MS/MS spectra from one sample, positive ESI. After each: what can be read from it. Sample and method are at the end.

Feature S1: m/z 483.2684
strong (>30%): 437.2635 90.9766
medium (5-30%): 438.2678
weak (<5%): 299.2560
Unassigned. Retention time: 5.7 min.

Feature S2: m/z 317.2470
strong (>30%): 317.2466 [C21H33O2+ (precursor)] 81.0335 [C5H5O+] 71.0858 [C5H11+] 95.0855 [C7H11+] 67.0546 [C5H7+] 99.0803 [C6H11O+] 165.0907 [C10H13O2+] 81.0699 [C6H9+] 109.1010 [C8H13+] 83.0857 [C6H11+] 299.2368 [C21H31O+ (H2O lost)]
medium (5-30%): 93.0699 [C7H9+] 203.1432 [C14H19O+] 107.0856 [C8H11+] 91.0542 [C7H7+] 121.1012 [C9H13+] 185.1328 [C14H17+] 147.1168 [C11H15+] 135.1168 [C10H15+] 105.0701 [C8H9+] 95.0493 [C6H7O+] 79.0545 [C6H7+] 131.0856 [C10H11+] 145.1010 [C11H13+] 121.0645 [C8H9O+] 133.1013 [C10H13+] 69.0701 [C5H9+] 123.1167 [C9H15+]
The ion is C21H33O2+. Retention time: 5.7 min.

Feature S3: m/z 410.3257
strong (>30%): 357.2786 [C24H37O2+ (2 H2O + NH3 lost)]
medium (5-30%): 356.2666 339.2678 [C24H35O+ (H9NO3 lost)] 358.2819 215.1794 [C16H23+] 135.1167 [C10H15+] 195.1377 [C12H19O2+] 149.1325 [C11H17+] 221.1535 [C14H21O2+] 81.0699 [C6H9+] 95.0854 [C7H11+] 175.1481 [C13H19+] 161.1324 [C12H17+] 321.2569 [C24H33+ (H11NO4 lost)] 247.1689 147.1168 [C11H15+] 243.2106 121.1011 [C9H13+]
weak (<5%): 109.1012 [C8H13+] 107.0854 [C8H11+] 338.2553 163.1480 [C12H19+] 229.1949 189.1636 [C14H21+] 374.2768 261.1844 275.2002 201.1638 [C15H21+]
C24H40O4, seen as [M+NH4]+. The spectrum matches Deoxycholic acid, CC(CCC(=O)O)C1CCC2C3CCC4CC(O)CCC4(C)C3CC(O)C12C (MSI level 2). Could also be ChenoDeoxyCholic acid (CC(CCC(=O)O)C1CCC2C3C(O)CC4CC(O)CCC4(C)C3CCC12C). Retention time: 5.7 min.

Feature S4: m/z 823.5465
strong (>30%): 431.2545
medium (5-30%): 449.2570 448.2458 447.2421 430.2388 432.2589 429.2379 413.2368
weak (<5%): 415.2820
No annotation. Retention time: 5.8 min.

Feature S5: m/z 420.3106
strong (>30%): 355.2632 [C24H35O2+ (CH7NO2 lost)] 337.2520 [C24H33O+ (CH9NO3 lost)] 373.2737 [C24H37O3+ (CH5NO lost)]
medium (5-30%): 356.2668 81.0701 [C6H9+] 95.0856 [C7H11+] 319.2415 [C24H31+] 213.1639 [C16H21+] 107.0856 [C8H11+] 135.1169 [C10H15+] 420.3113 [C25H42NO4+ (precursor)] 109.1012 [C8H13+] 159.1172 [C12H15+] 161.1326 [C12H17+] 147.1167 [C11H15+] 384.3320 374.2773 121.1011 [C9H13+]
weak (<5%): 227.1786 215.1807 133.1009
The ion is C25H42NO4+. Retention time: 5.8 min.

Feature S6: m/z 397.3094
strong (>30%): 397.3100 [C27H41O2+ (precursor)]
medium (5-30%): 145.1011 [C11H13+] 159.1168 [C12H15+] 213.1637 [C16H21+] 147.1169 [C11H15+] 107.0854 [C8H11+] 95.0855 [C7H11+] 133.1011 [C10H13+] 81.0699 [C6H9+] 119.0855 [C9H11+] 97.1011 [C7H13+] 227.1792 [C17H23+] 105.0698 [C8H9+] 109.1012 [C8H13+] 241.1948 [C18H25+] 173.1326 [C13H17+] 255.2101 [C19H27+] 121.1011 [C9H13+] 161.1323 [C12H17+] 93.0698 [C7H9+] 199.1478 [C15H19+] 131.0854 [C10H11+] 135.1166 [C10H15+] 215.1794 [C16H23+] 201.1634 [C15H21+] 289.2152 [C19H29O2+] 171.1167 [C13H15+]
weak (<5%): 185.1324 [C14H17+]
The ion is C27H41O2+. Retention time: 5.8 min.

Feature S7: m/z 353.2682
strong (>30%): 261.2213 [C18H29O+ (C3H8O3 lost)] 144.1019 95.0855 [C7H11+] 81.0699 [C6H9+] 67.0546 [C5H7+] 93.0700 [C7H9+] 243.2112 [C18H27+] 149.1326 [C11H17+] 168.0805 121.1013 [C9H13+] 107.0855 [C8H11+] 109.1011 [C8H13+] 135.1167 [C10H15+] 163.1481 [C12H19+]
medium (5-30%): 131.0856 [C10H11+] 173.1321 [C13H17+] 145.1008 [C11H13+] 98.0059 161.1326 [C12H17+] 123.1167 [C9H15+] 69.0702 [C5H9+] 119.0857 [C9H11+] 105.0698 [C8H9+] 79.0545 [C6H7+] 80.9480 133.1012 [C10H13+] 91.0542 [C7H7+] 353.2651 [C21H37O4+ (precursor)]
Lipid MG 18:3 (C21H36O4, [M+H]+); chains and positions are not fixed. Retention time: 5.8 min.

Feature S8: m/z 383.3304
strong (>30%): 365.3204 [C27H41+ (H2O lost)]
medium (5-30%): 366.3239 383.3307 [C27H43O+ (precursor)] 95.0855 [C7H11+] 109.1013 [C8H13+] 253.1947 [C19H25+] 227.1796 [C17H23+] 69.0702 [C5H9+] 81.0700 [C6H9+] 159.1170 [C12H15+] 213.1638 [C16H21+] 255.2104 [C19H27+] 145.1010 [C11H13+] 215.1795 [C16H23+] 199.1479 [C15H19+] 283.2417 [C21H31+] 201.1638 [C15H21+] 147.1166 [C11H15+] 107.0855 [C8H11+] 83.0857 [C6H11+] 173.1328 [C13H17+] 254.2021
weak (<5%): 133.1011 [C10H13+] 281.2253 [C21H29+] 119.0856 [C9H11+] 121.1012 [C9H13+] 135.1165 [C10H15+] 161.1327 [C12H17+]
The ion is C27H43O+. Retention time: 5.8 min.

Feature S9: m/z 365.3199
strong (>30%): 365.3200 [C27H41+ (precursor)]
medium (5-30%): 109.1012 [C8H13+] 81.0699 [C6H9+] 147.1167 [C11H15+] 95.0854 [C7H11+] 69.0701 [C5H9+] 107.0853 [C8H11+] 253.1952 [C19H25+] 213.1639 [C16H21+] 159.1167 [C12H15+] 145.1012 [C11H13+] 227.1792 [C17H23+] 133.1010 [C10H13+] 173.1328 [C13H17+] 255.2104 [C19H27+] 283.2409 [C21H31+ (C6H10 lost)] 105.0701 [C8H9+] 215.1792 [C16H23+] 201.1636 [C15H21+] 121.1008 [C9H13+] 199.1479 [C15H19+] 119.0855 [C9H11+] 135.1169 [C10H15+] 161.1328 [C12H17+] 257.2258 [C19H29+] 157.1012 [C12H13+] 137.1323 [C10H17+] 229.1947 [C17H25+]
The ion is C27H41+. Retention time: 5.8 min.

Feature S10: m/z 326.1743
strong (>30%): 98.0600 [C5H8NO+] 165.1147 [C10H15NO+•] 326.1746 [C20H24NO3+ (precursor)] 131.0490 [C9H7O+] 161.0596 [C10H9O2+]
medium (5-30%): 150.0913 [C9H12NO+] 72.0810 [C4H10N+] 227.1068 [C15H15O2+ (C5H9NO lost)] 70.0654 [C4H8N+] 103.0542 [C8H7+] 124.0756 [C7H10NO+]
weak (<5%): 166.1180 135.0439 137.0837 255.1013 71.0732
The ion is C20H24NO3+. Retention time: 5.9 min.

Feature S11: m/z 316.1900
strong (>30%): 135.0439 [C8H7O2+] 86.0964 [C5H12N+] 316.1903 [C19H26NO3+ (precursor)]
medium (5-30%): 112.0756 [C6H10NO+] 213.0909 [C14H13O2+] 231.1013 [C14H15O3+ (C5H11N lost)] 194.1538 [C12H20NO+] 84.0808 [C5H10N+] 69.0701 168.1382 187.0753 [C12H11O2+]
weak (<5%): 183.0804 136.0474 201.0908 149.0597
Level 3: C19H25NO3 | [M+H]+ | piperettine or isomer | O=C(CCCCC=Cc1ccc2c(c1)OCO2)N1CCCCC1. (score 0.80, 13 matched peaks). Retention time: 5.9 min.

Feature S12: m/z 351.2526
strong (>30%): 179.1429 [C12H19O+] 71.0857 [C5H11+] 99.0804 [C6H11O+] 93.0699 [C7H9+] 81.0699 [C6H9+] 135.1166 [C10H15+]
medium (5-30%): 121.1012 [C9H13+] 351.2530 [C21H35O4+ (precursor)] 95.0855 [C7H11+] 107.0855 [C8H11+] 277.2141 79.0543 [C6H7+] 67.0545 [C5H7+] 161.1323 [C12H17+] 105.0698 [C8H9+] 119.0854 [C9H11+] 149.1324 [C11H17+] 91.0542 [C7H7+] 151.1119 [C10H15O+] 133.1008 [C10H13+] 109.1010 [C8H13+] 147.1168 [C11H15+] 101.0595 [C5H9O2+] 90.9766 145.1009 [C11H13+] 97.0649 [C6H9O+] 69.0702 [C5H9+] 55.0547 [C4H7+]
The ion is C21H35O4+. Retention time: 6.0 min.

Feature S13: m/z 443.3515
strong (>30%): 165.0909 [C10H13O2+]
medium (5-30%): 177.0912 [C11H13O2+] 109.1013 [C8H13+] 95.0855 [C7H11+] 81.0700 [C6H9+] 123.1169 [C9H15+] 69.0704 [C5H9+] 315.1796 85.0285 [C4H5O2+] 149.0962 [C10H13O+] 90.9765 57.0703 [C4H9+] 425.3417 [C29H45O2+ (H2O lost)] 137.1326 [C10H17+] 107.0858 [C8H11+] 203.1061 [C13H15O2+] 83.0857 [C6H11+] 149.1327 [C11H17+]
weak (<5%): 158.9642 121.1010 [C9H13+] 111.1170 443.3556 [C29H47O3+ (precursor)] 97.1014 55.0547 205.1225 191.1056 121.0646 189.0912
The ion is C29H47O3+. Class: Prenol lipids. Retention time: 6.0 min.

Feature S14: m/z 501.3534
strong (>30%): 501.3579 [C29H50NaO5+ (precursor)]
weak (<5%): 81.0699 [C6H9+] 152.1160 165.0927 67.0546 [C5H7+] 199.1474 [C15H19+] 84.8766
Likely formula C29H50O5 ([M+Na]+, ion C29H50NaO5+). This ion alone may not settle the call. Retention time: 6.0 min.

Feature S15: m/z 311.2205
strong (>30%): 293.2104 [C18H29O3+ (H2O lost)]
medium (5-30%): 294.2137 95.0854 [C7H11+] 81.0700 [C6H9+] 67.0545 [C5H7+] 71.0857 [C5H11+] 107.0855 [C8H11+] 93.0697 [C7H9+] 275.2000 [C18H27O2+ (2 H2O lost)]
weak (<5%): 79.0543 [C6H7+] 97.1011 [C7H13+] 83.0854 [C6H11+] 99.0802 [C6H11O+] 109.1011 96.0887 55.0547 69.0702
The ion is C18H31O4+. Retention time: 6.0 min.

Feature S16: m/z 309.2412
strong (>30%): 95.0855 [C7H11+] 81.0700 [C6H9+] 67.0545 [C5H7+] 93.0699 [C7H9+] 79.0543 [C6H7+] 109.1011 [C8H13+] 107.0854 [C8H11+]
medium (5-30%): 121.1012 [C9H13+] 69.0702 [C5H9+] 135.1167 [C10H15+] 55.0547 [C4H7+] 83.0856 [C6H11+] 91.0541 [C7H7+] 149.1327 [C11H17+] 105.0697 [C8H9+] 123.1170 [C9H15+] 97.1010 [C7H13+] 119.0855 [C9H11+] 133.1011 [C10H13+]
weak (<5%): 71.0494 [C4H7O+] 82.0731 97.0645 147.1167 192.1379
The ion is C19H33O3+. Retention time: 6.0 min.
Chance of each structure for C19H34O4 [M+H-H2O]+: 11% Avocadyne Acetate, C#CCCCCCCCCCCCC(O)CC(O)COC(C)=O | 89% other

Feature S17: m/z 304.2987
strong (>30%): 304.2988 [C21H38N+ (precursor)] 91.0541 [C7H7+]
medium (5-30%): 212.2369 [C14H30N+ (C7H8 lost)] 58.0655 [C3H8N+] 90.9765 113.0596
weak (<5%): 180.1017 69.0702 [C5H9+] 213.2405 56.9654 80.0495 81.0699
Benzododecinium, CCCCCCCCCCCC[N+](C)(C)Cc1ccccc1 or a close isomer (C21H38N, [M]+). Retention time: 6.0 min.
Chance of each structure for C21H38N [M]+: 97% Benzododecinium, CCCCCCCCCCCC[N+](C)(C)Cc1ccccc1 | 3% other

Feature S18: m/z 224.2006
strong (>30%): 224.2009 [C14H26NO+ (precursor)]
medium (5-30%): 57.0703 [C4H9+] 69.0701 [C5H9+] 168.1382 [C10H18NO+ (C4H8 lost)] 151.1117 [C10H15O+ (piece *C(=O)C=CC=CCCCCC)] 95.0491 [C6H7O+] 81.0699 [C6H9+] 81.0336 [C5H5O+]
weak (<5%): 83.0856 [C6H11+] 67.0545 [C5H7+] 109.1011 [C8H13+] 123.1167 [C9H15+ (piece *C=CC=CCCCCC)] 133.1010 98.0599 [C5H8NO+] 83.0492 [C5H7O+] 109.0647 [C7H9O+] 93.0698 [C7H9+] 55.0546 [C4H7+] 79.0544 [C6H7+] 74.0966 [C4H12N+ (piece *NCC(C)C)] 107.0855 113.9635 154.1223 [C9H16NO+ (piece *C=CC=CC(=O)NCC(C)C)] 105.0697 141.9583 84.0444 [C4H6NO+] 91.0541 159.9693
[M+H]+, C14H25NO, C(C)(C)CNC(=O)C=CC=CCCCCC, Pellitorine [level 2]. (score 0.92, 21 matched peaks). Retention time: 6.0 min.

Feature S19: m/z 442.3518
strong (>30%): 85.0284 [C4H5O2+] 442.3528 [C25H48NO5+ (precursor)]
medium (5-30%): 165.0910 [C10H13O2+] 60.0812 [C3H10N+] 95.0854 [C7H11+] 145.0496 [C6H9O4+] 109.1010 [C8H13+] 144.1018 [C7H14NO2+] 81.0699 [C6H9+]
weak (<5%): 83.0856
Level 3: CAR 18:1;O | C25H47NO5 | [M+H]+. The places of the oxygens and of any double bond are not determined. Retention time: 6.1 min.

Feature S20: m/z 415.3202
strong (>30%): 415.3199 [C27H43O3+ (precursor)] 397.3102 [C27H41O2+ (H2O lost)] 133.0646 [C9H9O+] 351.2548 81.0701 [C6H9+] 121.1011 [C9H13+] 95.0855 [C7H11+] 147.1169 [C11H15+] 109.1012 [C8H13+] 135.1166 [C10H15+] 93.0699 [C7H9+] 107.0854 [C8H11+]
medium (5-30%): 215.1799 [C16H23+] 149.1326 [C11H17+] 277.2169 [C18H29O2+] 71.0858 [C5H11+] 161.1324 [C12H17+] 119.0854 [C9H11+] 352.2564 175.1484 [C13H19+] 145.1011 [C11H13+] 80.9480 101.0598 [C5H9O2+] 159.1170 [C12H15+] 129.0544 [C6H9O3+] 90.9764 99.0802 [C6H11O+] 191.1071 [C12H15O2+]
The ion is C27H43O3+. Retention time: 6.1 min.

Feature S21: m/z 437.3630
strong (>30%): 383.3307 [C27H43O+ (3 H2O lost)]
medium (5-30%): 255.2106 384.3333 401.3416 [C27H45O2+ (2 H2O lost)] 81.0700 [C6H9+] 159.1167 [C12H15+] 109.1012 [C8H13+] 95.0855 [C7H11+] 201.1640 [C15H21+] 213.1634 [C16H21+] 241.1950 69.0701 [C5H9+] 231.1737 [C16H23O+] 161.1327 [C12H17+] 133.1012 [C10H13+] 227.1802 [C17H23+] 145.1015 [C11H13+] 121.1010 [C9H13+] 199.1481 [C15H19+] 107.0854 [C8H11+] 147.1168 [C11H15+] 119.0856 [C9H11+] 173.1324 [C13H17+] 219.1750 [C15H23O+] 93.0698 [C7H9+] 135.1169 [C10H15+] 105.0698 [C8H9+] 149.1326 [C11H17+]
Likely formula C27H48O4 ([M+H]+, ion C27H49O4+). Retention time: 6.1 min.

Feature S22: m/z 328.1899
strong (>30%): 131.0491 [C9H7O+] 161.0596 [C10H9O2+] 328.1902 [C20H26NO3+ (precursor)]
medium (5-30%): 167.1304 103.0541 [C8H7+] 57.0703 [C4H9+] 107.0855 [C8H11+] 227.1063 [C15H15O2+] 135.0439 [C8H7O2+] 229.1219 [C15H17O2+ (C5H9NO lost)] 68.0623
weak (<5%): 187.0752 [C12H11O2+] 255.1009 [C16H15O3+ (C4H11N lost)] 162.0631 132.0526 149.0598 79.0543 152.1067 67.0545
The ion is C20H26NO3+. Class: Benzodioxoles. Retention time: 6.1 min.

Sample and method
Species: Homo sapiens
MS platform: Q Exactive
Study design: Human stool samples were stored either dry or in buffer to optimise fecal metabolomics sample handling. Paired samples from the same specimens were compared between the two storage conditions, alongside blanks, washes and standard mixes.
Run details: treatment: stored dry (no buffer); method: C18 RP UHPLC positive, Q Exactive; material: stool
Title: Neurogerm Core buffer-stored samples.
